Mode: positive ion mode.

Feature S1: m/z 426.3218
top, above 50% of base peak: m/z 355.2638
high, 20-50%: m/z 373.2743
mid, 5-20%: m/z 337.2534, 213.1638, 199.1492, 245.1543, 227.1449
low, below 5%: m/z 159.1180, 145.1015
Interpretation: cholic acid, C24H40O5, [M+NH4]+, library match (level 2). SMILES C1C2C(C(O)CC3CC(O)CCC32C)C2CCC(C(C)CCC(=O)O)C2(C)C1O. Compound class: Steroids and steroid derivatives. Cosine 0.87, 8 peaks. Retention time: 3.6 min.
Peak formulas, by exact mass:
m/z 373.2743 C24H37O3+
m/z 355.2638 C24H35O2+
m/z 337.2534 C24H33O+
m/z 213.1638 C16H21+
m/z 199.1492 C15H19+
m/z 159.1180 C12H15+
m/z 145.1015 C11H13+

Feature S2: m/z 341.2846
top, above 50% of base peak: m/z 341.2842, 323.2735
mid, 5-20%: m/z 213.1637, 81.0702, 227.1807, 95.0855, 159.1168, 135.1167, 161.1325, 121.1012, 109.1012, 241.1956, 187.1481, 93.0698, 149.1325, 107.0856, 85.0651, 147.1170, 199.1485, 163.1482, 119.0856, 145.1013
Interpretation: Ion formula C24H37O+; adduct and structure open. Class: Steroids and steroid derivatives. Retention time: 5.8 min.
Peak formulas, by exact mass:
m/z 341.2842 precursor
m/z 323.2735 C24H35+
m/z 241.1956 C18H25+
m/z 227.1807 C17H23+
m/z 213.1637 C16H21+
m/z 199.1485 C15H19+
m/z 187.1481 C14H19+
m/z 163.1482 C12H19+
m/z 161.1325 C12H17+
m/z 159.1168 C12H15+
m/z 149.1325 C11H17+
m/z 147.1170 C11H15+
m/z 145.1013 C11H13+
m/z 135.1167 C10H15+
m/z 121.1012 C9H13+
m/z 119.0856 C9H11+
m/z 109.1012 C8H13+
m/z 107.0856 C8H11+
m/z 95.0855 C7H11+
m/z 93.0698 C7H9+
m/z 85.0651 C5H9O+
m/z 81.0702 C6H9+
Candidates, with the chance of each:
4% CC(CCC=O)C1CCC2C3CCC4CC(O)CCC4(C)C3=CCC12C as [M+H-H2O]+
3% CC(=O)CCCC1CCC2C3CC=C4CC(O)CCC4(C)C3CCC12C as [M+H-H2O]+
3% Lithocholic acid, CC(CCC(=O)O)C1CCC2C3CCC4CC(O)CCC4(C)C3CCC12C as [M+H-2H2O]+
90% something else

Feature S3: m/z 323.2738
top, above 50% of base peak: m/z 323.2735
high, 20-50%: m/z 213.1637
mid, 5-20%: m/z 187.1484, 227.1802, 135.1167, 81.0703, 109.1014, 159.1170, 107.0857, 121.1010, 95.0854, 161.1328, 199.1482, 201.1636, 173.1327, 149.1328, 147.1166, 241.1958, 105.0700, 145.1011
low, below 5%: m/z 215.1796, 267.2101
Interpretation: Ion formula C24H35+; adduct and structure open. Retention time: 5.8 min.
Peak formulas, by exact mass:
m/z 323.2735 precursor
m/z 267.2101 C20H27+
m/z 241.1958 C18H25+
m/z 227.1802 C17H23+
m/z 215.1796 C16H23+
m/z 213.1637 C16H21+
m/z 201.1636 C15H21+
m/z 199.1482 C15H19+
m/z 187.1484 C14H19+
m/z 173.1327 C13H17+
m/z 161.1328 C12H17+
m/z 159.1170 C12H15+
m/z 149.1328 C11H17+
m/z 147.1166 C11H15+
m/z 145.1011 C11H13+
m/z 135.1167 C10H15+
m/z 121.1010 C9H13+
m/z 109.1014 C8H13+
m/z 107.0857 C8H11+
m/z 105.0700 C8H9+
m/z 95.0854 C7H11+
m/z 81.0703 C6H9+

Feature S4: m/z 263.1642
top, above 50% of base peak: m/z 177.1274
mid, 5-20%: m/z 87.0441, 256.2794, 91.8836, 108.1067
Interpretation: Ion formula C16H23O3+; adduct and structure open. Retention time: 6.1 min.
Peak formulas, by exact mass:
m/z 177.1274 C12H17O+
m/z 87.0441 C4H7O2+

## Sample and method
Acquired on: Q Exactive
Study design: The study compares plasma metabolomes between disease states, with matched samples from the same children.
Run details: material: standard mix of compounds; run type: standard; method: C18 reverse phase, positive mode, Q Exactive; extract: methanol-water 1:1
Title: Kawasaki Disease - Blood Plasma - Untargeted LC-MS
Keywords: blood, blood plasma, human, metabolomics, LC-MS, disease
